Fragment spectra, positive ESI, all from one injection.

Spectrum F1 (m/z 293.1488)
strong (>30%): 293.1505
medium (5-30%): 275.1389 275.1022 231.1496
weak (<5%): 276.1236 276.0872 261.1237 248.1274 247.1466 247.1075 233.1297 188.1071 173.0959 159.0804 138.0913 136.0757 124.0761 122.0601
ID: Composition C15H21N2O4+; not identified further. Confidence 0.97. Retention 2.7 min.
Fragment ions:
- m/z 293.1505 C15H21N2O4+ precursor
- m/z 276.1236 C15H18NO4+ (loss of NH3)
- m/z 275.1389 C15H19N2O3+ (loss of H2O)
- m/z 261.1237 C14H17N2O3+ (loss of CH4O)
- m/z 248.1274 C14H18NO3+ (loss of CH3NO)
- m/z 247.1075 C13H15N2O3+ (loss of C2H6O)
- m/z 233.1297 C13H17N2O2+ (loss of C2H4O2)
- m/z 231.1496 C14H19N2O+ (loss of CH2O3)
- m/z 188.1071 C12H14NO+ (loss of C3H7NO3)
- m/z 173.0959 C12H13O+ (loss of C3H8N2O3)
- m/z 159.0804 C11H11O+ (loss of C4H10N2O3)
- m/z 138.0913 C8H12NO+ (loss of C7H9NO3)
- m/z 136.0757 C8H10NO+ (loss of C7H11NO3)
- m/z 124.0761 C7H10NO+ (loss of C8H11NO3)
- m/z 122.0601 C7H8NO+ (loss of C8H13NO3)

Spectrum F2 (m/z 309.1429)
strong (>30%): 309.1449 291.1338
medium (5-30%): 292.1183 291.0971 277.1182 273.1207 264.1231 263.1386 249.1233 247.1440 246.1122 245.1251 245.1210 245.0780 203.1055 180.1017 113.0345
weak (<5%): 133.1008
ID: Composition C15H21N2O5+; not identified further. Confidence 0.99. Retention 2.6 min.
Fragment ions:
- m/z 309.1449 C15H21N2O5+ precursor
- m/z 292.1183 C15H18NO5+ (loss of NH3)
- m/z 291.1338 C15H19N2O4+ (loss of H2O)
- m/z 277.1182 C14H17N2O4+ (loss of CH4O)
- m/z 264.1231 C14H18NO4+ (loss of CH3NO)
- m/z 263.1386 C14H19N2O3+ (loss of CH2O2)
- m/z 249.1233 C13H17N2O3+ (loss of C2H4O2)
- m/z 247.1440 C14H19N2O2+ (loss of CH2O3)
- m/z 246.1122 C14H16NO3+ (loss of CH5NO2)
- m/z 203.1055 C13H15O2+ (loss of C2H6N2O3)
- m/z 180.1017 C10H14NO2+ (loss of C5H7NO3)
- m/z 133.1008 C10H13+ (loss of C5H8N2O5)
- m/z 113.0345 C4H5N2O2+ (loss of C11H16O3)

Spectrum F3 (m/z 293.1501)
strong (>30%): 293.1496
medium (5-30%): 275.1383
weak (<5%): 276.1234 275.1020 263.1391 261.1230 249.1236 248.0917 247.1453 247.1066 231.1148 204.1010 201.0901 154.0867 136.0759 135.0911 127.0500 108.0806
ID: Composition C15H21N2O4+; not identified further. Confidence 0.94. Retention 2.2 min.
Fragment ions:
- m/z 293.1496 C15H21N2O4+ precursor
- m/z 276.1234 C15H18NO4+ (loss of NH3)
- m/z 275.1383 C15H19N2O3+ (loss of H2O)
- m/z 263.1391 C14H19N2O3+ (loss of CH2O)
- m/z 261.1230 C14H17N2O3+ (loss of CH4O)
- m/z 249.1236 C13H17N2O3+ (loss of C2H4O)
- m/z 248.0917 C13H14NO4+ (loss of C2H7N)
- m/z 247.1453 C14H19N2O2+ (loss of CH2O2)
- m/z 247.1066 C13H15N2O3+ (loss of C2H6O)
- m/z 204.1010 C12H14NO2+ (loss of C3H7NO2)
- m/z 201.0901 C13H13O2+ (loss of C2H8N2O2)
- m/z 154.0867 C8H12NO2+ (loss of C7H9NO2)
- m/z 136.0759 C8H10NO+ (loss of C7H11NO3)
- m/z 135.0911 C8H11N2+ (loss of C7H10O4)
- m/z 127.0500 C5H7N2O2+ (loss of C10H14O2)
- m/z 108.0806 C7H10N+ (loss of C8H11NO4)

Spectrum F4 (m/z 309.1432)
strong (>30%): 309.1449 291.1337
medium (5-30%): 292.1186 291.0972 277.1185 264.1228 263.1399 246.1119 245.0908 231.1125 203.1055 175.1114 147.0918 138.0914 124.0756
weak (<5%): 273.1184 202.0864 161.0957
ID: Composition C15H21N2O5+; not identified further. Confidence 0.99. Retention 2.7 min.
Fragment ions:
- m/z 309.1449 C15H21N2O5+ precursor
- m/z 292.1186 C15H18NO5+ (loss of NH3)
- m/z 291.1337 C15H19N2O4+ (loss of H2O)
- m/z 277.1185 C14H17N2O4+ (loss of CH4O)
- m/z 264.1228 C14H18NO4+ (loss of CH3NO)
- m/z 263.1399 C14H19N2O3+ (loss of CH2O2)
- m/z 246.1119 C14H16NO3+ (loss of CH5NO2)
- m/z 245.0908 C13H13N2O3+ (loss of C2H8O2)
- m/z 231.1125 C13H15N2O2+ (loss of C2H6O3)
- m/z 203.1055 C13H15O2+ (loss of C2H6N2O3)
- m/z 202.0864 C12H12NO2+ (loss of C3H9NO3)
- m/z 175.1114 C12H15O+ (loss of C3H6N2O4)
- m/z 161.0957 C11H13O+ (loss of C4H8N2O4)
- m/z 147.0918 C9H11N2+ (loss of C6H10O5)
- m/z 138.0914 C8H12NO+ (loss of C7H9NO4)
- m/z 124.0756 C7H10NO+ (loss of C8H11NO4)

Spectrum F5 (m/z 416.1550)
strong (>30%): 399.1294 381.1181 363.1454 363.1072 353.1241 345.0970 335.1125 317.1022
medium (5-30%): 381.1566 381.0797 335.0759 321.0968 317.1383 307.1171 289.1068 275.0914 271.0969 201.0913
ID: Ion C18H26NO10+, likely [M+NH4]+ of C18H22O10; structure open. Confidence 0.96. Retention 2.5 min.
Fragment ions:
- m/z 399.1294 C18H23O10+ (loss of NH3)
- m/z 381.1181 C18H21O9+ (loss of H2O + NH3)
- m/z 363.1072 C18H19O8+ (loss of 2 H2O + NH3)
- m/z 353.1241 C17H21O8+ (loss of CH5NO2)
- m/z 345.0970 C18H17O7+ (loss of H9NO3)
- m/z 335.1125 C17H19O7+ (loss of CH7NO3)
- m/z 335.0759 C16H15O8+ (loss of C2H11NO2)
- m/z 321.0968 C16H17O7+ (loss of C2H9NO3)
- m/z 317.1022 C17H17O6+ (loss of CH9NO4)
- m/z 307.1171 C16H19O6+ (loss of C2H7NO4)
- m/z 289.1068 C16H17O5+ (loss of C2H9NO5)
- m/z 275.0914 C15H15O5+ (loss of C3H11NO5)
- m/z 271.0969 C16H15O4+ (loss of C2H11NO6)
- m/z 201.0913 C13H13O2+

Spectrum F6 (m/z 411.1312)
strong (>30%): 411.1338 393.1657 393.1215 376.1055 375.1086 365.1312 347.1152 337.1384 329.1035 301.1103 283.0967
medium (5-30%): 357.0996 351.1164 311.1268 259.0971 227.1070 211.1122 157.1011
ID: Formula only (level 4): C15H16F2N8O4, [M+H]+. Retention 2.4 min.
Fragment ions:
- m/z 411.1338 C15H17F2N8O4+ precursor
- m/z 393.1215 C15H15F2N8O3+ (loss of H2O)
- m/z 375.1086 C15H14FN7O4+•
- m/z 337.1384 C12H17N8O4+ (loss of C3F2)
- m/z 301.1103 C12H15F2N4O3+ (loss of C3H2N4O)
- m/z 283.0967 C7H13F2N6O4+ (loss of C8H4N2)

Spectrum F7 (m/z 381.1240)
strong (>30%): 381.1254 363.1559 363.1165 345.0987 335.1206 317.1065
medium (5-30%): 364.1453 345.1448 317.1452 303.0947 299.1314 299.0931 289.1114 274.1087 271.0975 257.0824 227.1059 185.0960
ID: No confident match or formula. Retention 2.4 min.

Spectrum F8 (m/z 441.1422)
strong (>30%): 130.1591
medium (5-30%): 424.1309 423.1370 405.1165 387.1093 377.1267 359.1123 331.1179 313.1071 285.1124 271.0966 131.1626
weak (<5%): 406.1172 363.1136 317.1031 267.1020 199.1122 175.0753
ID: Not annotated. Retention 2.6 min.

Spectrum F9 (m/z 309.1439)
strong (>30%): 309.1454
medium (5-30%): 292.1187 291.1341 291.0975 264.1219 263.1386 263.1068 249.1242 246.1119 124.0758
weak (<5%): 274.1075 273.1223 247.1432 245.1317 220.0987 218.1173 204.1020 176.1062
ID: Composition C15H21N2O5+; not identified further. Confidence 0.99. Retention 2.3 min.
Fragment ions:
- m/z 309.1454 C15H21N2O5+ precursor
- m/z 292.1187 C15H18NO5+ (loss of NH3)
- m/z 291.1341 C15H19N2O4+ (loss of H2O)
- m/z 274.1075 C15H16NO4+ (loss of H2O + NH3)
- m/z 273.1223 C15H17N2O3+ (loss of 2 H2O)
- m/z 264.1219 C14H18NO4+ (loss of CH3NO)
- m/z 263.1386 C14H19N2O3+ (loss of CH2O2)
- m/z 249.1242 C13H17N2O3+ (loss of C2H4O2)
- m/z 247.1432 C14H19N2O2+ (loss of CH2O3)
- m/z 246.1119 C14H16NO3+ (loss of CH5NO2)
- m/z 220.0987 C15H12N2+•
- m/z 218.1173 C13H16NO2+ (loss of C2H5NO3)
- m/z 204.1020 C12H14NO2+ (loss of C3H7NO3)
- m/z 176.1062 C11H14NO+ (loss of C4H7NO4)
- m/z 124.0758 C7H10NO+ (loss of C8H11NO4)

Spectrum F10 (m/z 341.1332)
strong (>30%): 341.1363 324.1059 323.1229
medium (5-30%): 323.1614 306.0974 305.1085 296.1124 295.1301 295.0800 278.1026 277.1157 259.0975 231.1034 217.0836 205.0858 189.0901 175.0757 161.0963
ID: Composition C15H21N2O7+; not identified further. Confidence 0.95. Retention 2.2 min.
Fragment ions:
- m/z 341.1363 C15H21N2O7+ precursor
- m/z 323.1229 C15H19N2O6+ (loss of H2O)
- m/z 306.0974 C15H16NO6+ (loss of H2O + NH3)
- m/z 296.1124 C14H18NO6+ (loss of CH3NO)
- m/z 295.1301 C14H19N2O5+ (loss of CH2O2)
- m/z 295.0800 C14H15O7+ (loss of CH6N2)
- m/z 278.1026 C14H16NO5+ (loss of CH5NO2)
- m/z 205.0858 C12H13O3+ (loss of C3H8N2O4)
- m/z 189.0901 C12H13O2+ (loss of C3H8N2O5)
- m/z 175.0757 C11H11O2+ (loss of C4H10N2O5)
- m/z 161.0963 C11H13O+ (loss of C4H8N2O6)

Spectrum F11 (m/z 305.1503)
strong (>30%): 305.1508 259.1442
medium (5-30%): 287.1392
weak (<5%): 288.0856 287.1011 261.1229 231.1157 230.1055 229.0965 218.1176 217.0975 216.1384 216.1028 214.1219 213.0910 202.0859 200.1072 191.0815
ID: Composition C16H21N2O4+; not identified further. Confidence 1.00. Retention 2.3 min.
Ranked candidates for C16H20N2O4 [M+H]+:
- O=C1CC2OCC=C3CN4CCC5(C(=O)O)C(N1)C2C3CC45: 0.06
- CCC1=C(C=C2NC(=O)C(CCC(=O)O)=C2C)NC(=O)C1C: 0.05
- CCC1C(=O)NC(C=C2NC(=O)C(CCC(=O)O)=C2C)=C1C: 0.04
- something else: 0.85
Fragment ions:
- m/z 305.1508 C16H21N2O4+ precursor
- m/z 287.1392 C16H19N2O3+ (loss of H2O)
- m/z 261.1229 C14H17N2O3+ (loss of C2H4O)
- m/z 259.1442 C15H19N2O2+ (loss of CH2O2)
- m/z 216.1028 C13H14NO2+ (loss of C3H7NO2)
- m/z 200.1072 C13H14NO+ (loss of C3H7NO3)

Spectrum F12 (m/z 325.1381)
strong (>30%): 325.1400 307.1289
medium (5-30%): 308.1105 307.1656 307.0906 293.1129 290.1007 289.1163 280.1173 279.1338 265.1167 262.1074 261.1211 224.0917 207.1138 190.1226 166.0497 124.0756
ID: Composition C15H21N2O6+; not identified further. Confidence 0.99. Retention 2.3 min.
Fragment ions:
- m/z 325.1400 C15H21N2O6+ precursor
- m/z 307.1289 C15H19N2O5+ (loss of H2O)
- m/z 293.1129 C14H17N2O5+ (loss of CH4O)
- m/z 280.1173 C14H18NO5+ (loss of CH3NO)
- m/z 279.1338 C14H19N2O4+ (loss of CH2O2)
- m/z 262.1074 C14H16NO4+ (loss of CH5NO2)
- m/z 224.0917 C11H14NO4+ (loss of C4H7NO2)
- m/z 207.1138 C11H15N2O2+ (loss of C4H6O4)
- m/z 190.1226 C12H16NO+ (loss of C3H5NO5)
- m/z 166.0497 C8H8NO3+ (loss of C7H13NO3)
- m/z 124.0756 C7H10NO+

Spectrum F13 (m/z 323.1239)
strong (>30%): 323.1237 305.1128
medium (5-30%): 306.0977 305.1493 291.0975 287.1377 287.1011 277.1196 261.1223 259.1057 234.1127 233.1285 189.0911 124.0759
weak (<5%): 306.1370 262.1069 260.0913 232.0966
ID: Composition C15H19N2O6+; not identified further. Confidence 0.99. Retention 2.2 min.
Fragment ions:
- m/z 323.1237 C15H19N2O6+ precursor
- m/z 306.0977 C15H16NO6+ (loss of NH3)
- m/z 305.1128 C15H17N2O5+ (loss of H2O)
- m/z 291.0975 C14H15N2O5+ (loss of CH4O)
- m/z 287.1011 C15H15N2O4+ (loss of 2 H2O)
- m/z 277.1196 C14H17N2O4+ (loss of CH2O2)
- m/z 262.1069 C14H16NO4+ (loss of CH3NO2)
- m/z 261.1223 C14H17N2O3+ (loss of CH2O3)
- m/z 260.0913 C14H14NO4+ (loss of CH5NO2)
- m/z 259.1057 C11H17NO6+•
- m/z 234.1127 C13H16NO3+ (loss of C2H3NO3)
- m/z 233.1285 C13H17N2O2+ (loss of C2H2O4)
- m/z 232.0966 C13H14NO3+ (loss of C2H5NO3)
- m/z 189.0911 C12H13O2+ (loss of C3H6N2O4)
- m/z 124.0759 C7H10NO+ (loss of C8H9NO5)

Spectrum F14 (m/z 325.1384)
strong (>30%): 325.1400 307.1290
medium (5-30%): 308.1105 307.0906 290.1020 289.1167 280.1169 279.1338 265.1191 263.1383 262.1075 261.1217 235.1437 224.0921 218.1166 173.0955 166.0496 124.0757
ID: Composition C15H21N2O6+; not identified further. Confidence 0.99. Retention 2.3 min.
Fragment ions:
- m/z 325.1400 C15H21N2O6+ precursor
- m/z 307.1290 C15H19N2O5+ (loss of H2O)
- m/z 290.1020 C15H16NO5+ (loss of H2O + NH3)
- m/z 289.1167 C15H17N2O4+ (loss of 2 H2O)
- m/z 280.1169 C14H18NO5+ (loss of CH3NO)
- m/z 279.1338 C14H19N2O4+ (loss of CH2O2)
- m/z 265.1191 C13H17N2O4+ (loss of C2H4O2)
- m/z 263.1383 C14H19N2O3+ (loss of CH2O3)
- m/z 262.1075 C14H16NO4+ (loss of CH5NO2)
- m/z 235.1437 C13H19N2O2+ (loss of C2H2O4)
- m/z 224.0921 C11H14NO4+ (loss of C4H7NO2)
- m/z 218.1166 C13H16NO2+ (loss of C2H5NO4)
- m/z 173.0955 C12H13O+ (loss of C3H8N2O5)
- m/z 166.0496 C8H8NO3+ (loss of C7H13NO3)
- m/z 124.0757 C7H10NO+

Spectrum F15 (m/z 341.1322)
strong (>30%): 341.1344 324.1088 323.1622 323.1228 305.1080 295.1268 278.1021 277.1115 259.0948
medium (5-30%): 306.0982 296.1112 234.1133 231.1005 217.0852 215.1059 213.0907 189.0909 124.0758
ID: Composition C15H21N2O7+; not identified further. This ion alone may not settle the call. Confidence 0.90. Retention 2.3 min.
Fragment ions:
- m/z 341.1344 C15H21N2O7+ precursor
- m/z 324.1088 C15H18NO7+ (loss of NH3)
- m/z 323.1228 C15H19N2O6+ (loss of H2O)
- m/z 306.0982 C15H16NO6+ (loss of H2O + NH3)
- m/z 278.1021 C14H16NO5+ (loss of CH5NO2)
- m/z 234.1133 C13H16NO3+ (loss of C2H5NO4)
- m/z 231.1005 C14H15O3+ (loss of CH6N2O4)
- m/z 217.0852 C13H13O3+ (loss of C2H8N2O4)
- m/z 215.1059 C14H15O2+ (loss of CH6N2O5)
- m/z 213.0907 C14H13O2+ (loss of CH8N2O5)
- m/z 189.0909 C12H13O2+ (loss of C3H8N2O5)
- m/z 124.0758 C7H10NO+

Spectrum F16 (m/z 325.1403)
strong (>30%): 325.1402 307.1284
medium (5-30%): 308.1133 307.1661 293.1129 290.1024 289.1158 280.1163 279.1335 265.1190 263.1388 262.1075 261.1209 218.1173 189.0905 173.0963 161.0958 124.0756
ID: Composition C15H21N2O6+; not identified further. Confidence 1.00. Retention 2.5 min.
Fragment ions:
- m/z 325.1402 C15H21N2O6+ precursor
- m/z 308.1133 C15H18NO6+ (loss of NH3)
- m/z 307.1284 C15H19N2O5+ (loss of H2O)
- m/z 293.1129 C14H17N2O5+ (loss of CH4O)
- m/z 290.1024 C15H16NO5+ (loss of H2O + NH3)
- m/z 279.1335 C14H19N2O4+ (loss of CH2O2)
- m/z 265.1190 C13H17N2O4+ (loss of C2H4O2)
- m/z 263.1388 C14H19N2O3+ (loss of CH2O3)
- m/z 262.1075 C14H16NO4+ (loss of CH5NO2)
- m/z 218.1173 C13H16NO2+ (loss of C2H5NO4)
- m/z 189.0905 C12H13O2+ (loss of C3H8N2O4)
- m/z 173.0963 C12H13O+ (loss of C3H8N2O5)
- m/z 161.0958 C11H13O+ (loss of C4H8N2O5)
- m/z 124.0756 C7H10NO+

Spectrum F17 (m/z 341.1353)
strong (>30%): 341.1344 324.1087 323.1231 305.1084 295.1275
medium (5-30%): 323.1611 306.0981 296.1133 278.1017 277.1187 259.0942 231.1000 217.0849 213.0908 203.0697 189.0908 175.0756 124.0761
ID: Composition C15H21N2O7+; not identified further. Confidence 0.95. Retention 2.3 min.
Fragment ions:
- m/z 341.1344 C15H21N2O7+ precursor
- m/z 324.1087 C15H18NO7+ (loss of NH3)
- m/z 323.1231 C15H19N2O6+ (loss of H2O)
- m/z 306.0981 C15H16NO6+ (loss of H2O + NH3)
- m/z 296.1133 C14H18NO6+ (loss of CH3NO)
- m/z 295.1275 C14H19N2O5+ (loss of CH2O2)
- m/z 278.1017 C14H16NO5+ (loss of CH5NO2)
- m/z 277.1187 C14H17N2O4+ (loss of CH2O2 + H2O)
- m/z 217.0849 C13H13O3+ (loss of C2H8N2O4)
- m/z 213.0908 C14H13O2+ (loss of CH8N2O5)
- m/z 203.0697 C12H11O3+ (loss of C3H10N2O4)
- m/z 189.0908 C12H13O2+ (loss of C3H8N2O5)
- m/z 175.0756 C11H11O2+ (loss of C4H10N2O5)
- m/z 124.0761 C7H10NO+

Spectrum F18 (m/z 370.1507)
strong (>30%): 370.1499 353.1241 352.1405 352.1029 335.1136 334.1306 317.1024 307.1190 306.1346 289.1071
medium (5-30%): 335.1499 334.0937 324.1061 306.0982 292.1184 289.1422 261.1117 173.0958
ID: Composition C17H24NO8+; not identified further. Confidence 1.00. Retention 2.7 min.
Fragment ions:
- m/z 370.1499 C17H24NO8+ precursor
- m/z 353.1241 C17H21O8+ (loss of NH3)
- m/z 352.1405 C17H22NO7+ (loss of H2O)
- m/z 335.1136 C17H19O7+ (loss of H2O + NH3)
- m/z 324.1061 C15H18NO7+ (loss of C2H6O)
- m/z 317.1024 C17H17O6+ (loss of 2 H2O + NH3)
- m/z 307.1190 C16H19O6+ (loss of CH5NO2)
- m/z 306.1346 C16H20NO5+ (loss of CH2O2 + H2O)
- m/z 306.0982 C15H16NO6+ (loss of C2H8O2)
- m/z 292.1184 C15H18NO5+ (loss of C2H6O3)
- m/z 289.1071 C16H17O5+ (loss of CH7NO3)
- m/z 261.1117 C15H17O4+ (loss of C2H7NO4)
- m/z 173.0958 C12H13O+ (loss of C5H11NO7)

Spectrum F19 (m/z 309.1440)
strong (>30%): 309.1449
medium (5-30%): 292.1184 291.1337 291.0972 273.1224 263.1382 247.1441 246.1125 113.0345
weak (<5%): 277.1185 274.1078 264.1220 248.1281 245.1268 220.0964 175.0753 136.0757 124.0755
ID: Composition C15H21N2O5+; not identified further. Confidence 0.99. Retention 2.5 min.
Fragment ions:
- m/z 309.1449 C15H21N2O5+ precursor
- m/z 292.1184 C15H18NO5+ (loss of NH3)
- m/z 291.1337 C15H19N2O4+ (loss of H2O)
- m/z 277.1185 C14H17N2O4+ (loss of CH4O)
- m/z 274.1078 C15H16NO4+ (loss of H2O + NH3)
- m/z 273.1224 C15H17N2O3+ (loss of 2 H2O)
- m/z 264.1220 C14H18NO4+ (loss of CH3NO)
- m/z 263.1382 C14H19N2O3+ (loss of CH2O2)
- m/z 248.1281 C14H18NO3+ (loss of CH3NO2)
- m/z 247.1441 C14H19N2O2+ (loss of CH2O3)
- m/z 246.1125 C14H16NO3+ (loss of CH5NO2)
- m/z 220.0964 C12H14NO3+ (loss of C3H7NO2)
- m/z 175.0753 C11H11O2+ (loss of C4H10N2O3)
- m/z 136.0757 C8H10NO+ (loss of C7H11NO4)
- m/z 124.0755 C7H10NO+ (loss of C8H11NO4)
- m/z 113.0345 C4H5N2O2+ (loss of C11H16O3)

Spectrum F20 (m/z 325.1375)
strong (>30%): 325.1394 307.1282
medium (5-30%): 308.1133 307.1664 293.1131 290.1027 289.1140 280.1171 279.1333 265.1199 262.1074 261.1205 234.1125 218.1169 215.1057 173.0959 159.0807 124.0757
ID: Composition C15H21N2O6+; not identified further. Confidence 1.00. Retention 2.5 min.
Fragment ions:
- m/z 325.1394 C15H21N2O6+ precursor
- m/z 308.1133 C15H18NO6+ (loss of NH3)
- m/z 307.1282 C15H19N2O5+ (loss of H2O)
- m/z 293.1131 C14H17N2O5+ (loss of CH4O)
- m/z 290.1027 C15H16NO5+ (loss of H2O + NH3)
- m/z 280.1171 C14H18NO5+ (loss of CH3NO)
- m/z 279.1333 C14H19N2O4+ (loss of CH2O2)
- m/z 262.1074 C14H16NO4+ (loss of CH5NO2)
- m/z 234.1125 C13H16NO3+ (loss of C2H5NO3)
- m/z 218.1169 C13H16NO2+ (loss of C2H5NO4)
- m/z 215.1057 C14H15O2+ (loss of CH6N2O4)
- m/z 173.0959 C12H13O+ (loss of C3H8N2O5)
- m/z 159.0807 C11H11O+ (loss of C4H10N2O5)
- m/z 124.0757 C7H10NO+

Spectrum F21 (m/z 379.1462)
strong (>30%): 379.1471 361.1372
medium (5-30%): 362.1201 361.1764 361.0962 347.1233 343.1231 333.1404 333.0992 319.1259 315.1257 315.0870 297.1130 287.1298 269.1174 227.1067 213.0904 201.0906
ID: Formula only (level 4): ion C19H21F2N2O4+; adduct uncertain. Retention 2.7 min.
Fragment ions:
- m/z 379.1471 C19H21F2N2O4+ precursor
- m/z 362.1201 C19H18F2NO4+ (loss of NH3)
- m/z 361.1372 C19H19F2N2O3+ (loss of H2O)
- m/z 343.1231 C19H18FNO4+•
- m/z 333.1404 C18H19F2N2O2+ (loss of CH2O2)
- m/z 319.1259 C17H17F2N2O2+ (loss of C2H4O2)
- m/z 315.1257 C18H18FNO3+•
- m/z 297.1130 C18H17O4+ (loss of CH4F2N2)
- m/z 213.0904 C14H13O2+ (loss of C5H8F2N2O2)
- m/z 201.0906 C13H13O2+ (loss of C6H8F2N2O2)

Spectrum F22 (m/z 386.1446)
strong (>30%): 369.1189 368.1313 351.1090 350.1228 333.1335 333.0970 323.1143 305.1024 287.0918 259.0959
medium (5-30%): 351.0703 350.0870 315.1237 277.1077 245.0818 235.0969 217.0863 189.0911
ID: Composition C17H24NO9+; not identified further. Confidence 1.00. Retention 2.3 min.
Fragment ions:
- m/z 369.1189 C17H21O9+ (loss of NH3)
- m/z 351.1090 C17H19O8+ (loss of H2O + NH3)
- m/z 350.1228 C17H20NO7+ (loss of 2 H2O)
- m/z 333.0970 C17H17O7+ (loss of 2 H2O + NH3)
- m/z 323.1143 C16H19O7+ (loss of CH5NO2)
- m/z 305.1024 C16H17O6+ (loss of CH7NO3)
- m/z 287.0918 C16H15O5+ (loss of CH9NO4)
- m/z 277.1077 C15H17O5+ (loss of C2H7NO4)
- m/z 259.0959 C15H15O4+ (loss of C2H9NO5)
- m/z 245.0818 C14H13O4+ (loss of C3H11NO5)
- m/z 235.0969 C13H15O4+ (loss of C4H9NO5)
- m/z 217.0863 C13H13O3+ (loss of C4H11NO6)
- m/z 189.0911 C12H13O2+ (loss of C5H11NO7)

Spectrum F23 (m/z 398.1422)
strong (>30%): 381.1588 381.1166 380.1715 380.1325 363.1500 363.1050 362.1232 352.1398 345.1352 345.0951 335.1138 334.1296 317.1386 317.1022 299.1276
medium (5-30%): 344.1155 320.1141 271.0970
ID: Composition C18H24NO9+; not identified further. Confidence 1.00. Retention 2.7 min.
Fragment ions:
- m/z 381.1166 C18H21O9+ (loss of NH3)
- m/z 380.1325 C18H22NO8+ (loss of H2O)
- m/z 362.1232 C18H20NO7+ (loss of 2 H2O)
- m/z 352.1398 C17H22NO7+ (loss of CH2O2)
- m/z 345.0951 C18H17O7+ (loss of 2 H2O + NH3)
- m/z 335.1138 C17H19O7+ (loss of CH5NO2)
- m/z 334.1296 C17H20NO6+ (loss of CH2O2 + H2O)
- m/z 320.1141 C16H18NO6+ (loss of C2H6O3)
- m/z 317.1022 C17H17O6+ (loss of CH7NO3)
- m/z 271.0970 C16H15O4+ (loss of C2H9NO5)

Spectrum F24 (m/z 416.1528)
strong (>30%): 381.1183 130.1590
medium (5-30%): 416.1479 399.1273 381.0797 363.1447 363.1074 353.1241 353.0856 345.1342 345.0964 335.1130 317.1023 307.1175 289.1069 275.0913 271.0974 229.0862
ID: Composition C18H26NO10+; not identified further. Confidence 0.99. Retention 2.6 min.
Fragment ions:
- m/z 399.1273 C18H23O10+ (loss of NH3)
- m/z 381.1183 C18H21O9+ (loss of H2O + NH3)
- m/z 363.1074 C18H19O8+ (loss of 2 H2O + NH3)
- m/z 353.1241 C17H21O8+ (loss of CH5NO2)
- m/z 353.0856 C16H17O9+ (loss of C2H9NO)
- m/z 345.0964 C18H17O7+ (loss of H9NO3)
- m/z 335.1130 C17H19O7+ (loss of CH7NO3)
- m/z 317.1023 C17H17O6+ (loss of CH9NO4)
- m/z 307.1175 C16H19O6+ (loss of C2H7NO4)
- m/z 289.1069 C16H17O5+ (loss of C2H9NO5)
- m/z 275.0913 C15H15O5+ (loss of C3H11NO5)
- m/z 271.0974 C16H15O4+ (loss of C2H11NO6)

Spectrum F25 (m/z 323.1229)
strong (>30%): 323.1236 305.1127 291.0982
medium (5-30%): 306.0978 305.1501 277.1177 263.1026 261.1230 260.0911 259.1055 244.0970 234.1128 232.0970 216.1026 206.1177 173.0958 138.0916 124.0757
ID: Composition C15H19N2O6+; not identified further. Confidence 0.99. Retention 2.4 min.
Fragment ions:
- m/z 323.1236 C15H19N2O6+ precursor
- m/z 306.0978 C15H16NO6+ (loss of NH3)
- m/z 305.1127 C15H17N2O5+ (loss of H2O)
- m/z 291.0982 C14H15N2O5+ (loss of CH4O)
- m/z 277.1177 C14H17N2O4+ (loss of CH2O2)
- m/z 263.1026 C13H15N2O4+ (loss of C2H4O2)
- m/z 261.1230 C14H17N2O3+ (loss of CH2O3)
- m/z 260.0911 C14H14NO4+ (loss of CH5NO2)
- m/z 259.1055 C11H17NO6+•
- m/z 244.0970 C14H14NO3+ (loss of CH5NO3)
- m/z 234.1128 C13H16NO3+ (loss of C2H3NO3)
- m/z 232.0970 C13H14NO3+ (loss of C2H5NO3)
- m/z 216.1026 C13H14NO2+ (loss of C2H5NO4)
- m/z 206.1177 C12H16NO2+ (loss of C3H3NO4)
- m/z 173.0958 C12H13O+ (loss of C3H6N2O5)
- m/z 138.0916 C8H12NO+ (loss of C7H7NO5)
- m/z 124.0757 C7H10NO+ (loss of C8H9NO5)

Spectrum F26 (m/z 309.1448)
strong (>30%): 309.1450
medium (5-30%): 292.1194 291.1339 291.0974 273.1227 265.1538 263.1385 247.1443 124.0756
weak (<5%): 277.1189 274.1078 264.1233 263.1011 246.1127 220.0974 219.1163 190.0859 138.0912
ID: Composition C15H21N2O5+; not identified further. Confidence 1.00. Retention 2.4 min.
Fragment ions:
- m/z 309.1450 C15H21N2O5+ precursor
- m/z 292.1194 C15H18NO5+ (loss of NH3)
- m/z 291.1339 C15H19N2O4+ (loss of H2O)
- m/z 277.1189 C14H17N2O4+ (loss of CH4O)
- m/z 274.1078 C15H16NO4+ (loss of H2O + NH3)
- m/z 273.1227 C15H17N2O3+ (loss of 2 H2O)
- m/z 265.1538 C14H21N2O3+ (loss of CO2)
- m/z 264.1233 C14H18NO4+ (loss of CH3NO)
- m/z 263.1385 C14H19N2O3+ (loss of CH2O2)
- m/z 247.1443 C14H19N2O2+ (loss of CH2O3)
- m/z 246.1127 C14H16NO3+ (loss of CH5NO2)
- m/z 220.0974 C12H14NO3+ (loss of C3H7NO2)
- m/z 190.0859 C11H12NO2+ (loss of C4H9NO3)
- m/z 138.0912 C8H12NO+ (loss of C7H9NO4)
- m/z 124.0756 C7H10NO+ (loss of C8H11NO4)

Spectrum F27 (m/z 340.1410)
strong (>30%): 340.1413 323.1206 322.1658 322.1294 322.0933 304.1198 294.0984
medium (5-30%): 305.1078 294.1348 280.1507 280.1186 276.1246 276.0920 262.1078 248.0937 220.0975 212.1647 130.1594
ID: Composition C16H22NO7+; not identified further. Confidence 1.00. Retention 2.6 min.
Fragment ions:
- m/z 340.1413 C16H22NO7+ precursor
- m/z 322.1294 C16H20NO6+ (loss of H2O)
- m/z 294.1348 C15H20NO5+ (loss of CH2O2)
- m/z 294.0984 C14H16NO6+ (loss of C2H6O)
- m/z 280.1186 C14H18NO5+ (loss of C2H4O2)
- m/z 276.1246 C15H18NO4+ (loss of CH2O2 + H2O)
- m/z 262.1078 C14H16NO4+ (loss of C2H6O3)
- m/z 220.0975 C12H14NO3+ (loss of C4H8O4)

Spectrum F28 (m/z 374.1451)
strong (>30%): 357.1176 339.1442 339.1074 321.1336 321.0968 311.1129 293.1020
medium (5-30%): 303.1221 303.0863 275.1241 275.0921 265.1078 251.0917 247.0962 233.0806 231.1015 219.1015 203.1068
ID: Ion C16H24NO9+, likely [M+NH4]+ of C16H20O9; structure open. Confidence 0.98. Retention 2.7 min.
Fragment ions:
- m/z 357.1176 C16H21O9+ (loss of NH3)
- m/z 339.1074 C16H19O8+ (loss of H2O + NH3)
- m/z 321.0968 C16H17O7+ (loss of 2 H2O + NH3)
- m/z 311.1129 C15H19O7+ (loss of CH5NO2)
- m/z 303.0863 C16H15O6+ (loss of H9NO3)
- m/z 293.1020 C15H17O6+ (loss of CH7NO3)
- m/z 275.0921 C15H15O5+ (loss of CH9NO4)
- m/z 265.1078 C14H17O5+ (loss of C2H7NO4)
- m/z 251.0917 C13H15O5+ (loss of C3H9NO4)
- m/z 247.0962 C14H15O4+ (loss of C2H9NO5)
- m/z 233.0806 C13H13O4+ (loss of C3H11NO5)
- m/z 231.1015 C14H15O3+ (loss of C2H9NO6)
- m/z 219.1015 C13H15O3+ (loss of C3H9NO6)
- m/z 203.1068 C13H15O2+ (loss of C3H9NO7)

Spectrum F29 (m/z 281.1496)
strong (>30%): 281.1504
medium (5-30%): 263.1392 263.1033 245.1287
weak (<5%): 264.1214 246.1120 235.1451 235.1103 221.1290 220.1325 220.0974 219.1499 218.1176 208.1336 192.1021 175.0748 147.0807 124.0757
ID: Composition C14H21N2O4+; not identified further. Confidence 0.99. Retention 2.3 min.
Ranked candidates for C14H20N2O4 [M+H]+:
- NCCCC(NC(Cc1ccccc1)C(=O)O)C(=O)O: 0.15
- 2,5-bis(propylamino)terephthalic acid, CCCNc1cc(C(=O)O)c(NCCC)cc1C(=O)O: 0.09
- something else: 0.76
Fragment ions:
- m/z 281.1504 C14H21N2O4+ precursor
- m/z 263.1392 C14H19N2O3+ (loss of H2O)
- m/z 246.1120 C14H16NO3+ (loss of H2O + NH3)
- m/z 245.1287 C14H17N2O2+ (loss of 2 H2O)
- m/z 235.1451 C13H19N2O2+ (loss of CH2O2)
- m/z 221.1290 C12H17N2O2+ (loss of C2H4O2)
- m/z 220.1325 C13H18NO2+ (loss of CH3NO2)
- m/z 220.0974 C12H14NO3+ (loss of C2H7NO)
- m/z 219.1499 C13H19N2O+ (loss of CH2O3)
- m/z 218.1176 C13H16NO2+ (loss of CH5NO2)
- m/z 208.1336 C12H18NO2+ (loss of C2H3NO2)
- m/z 192.1021 C11H14NO2+ (loss of C3H7NO2)
- m/z 175.0748 C11H11O2+ (loss of C3H10N2O2)
- m/z 147.0807 C10H11O+ (loss of C4H10N2O3)
- m/z 124.0757 C7H10NO+ (loss of C7H11NO3)

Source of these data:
Source given for the study: environmental samples
MS platform: Q Exactive
Sample: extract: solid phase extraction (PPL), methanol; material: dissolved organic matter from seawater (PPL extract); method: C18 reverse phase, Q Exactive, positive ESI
Study: Lab ETNP 2017 and 2018
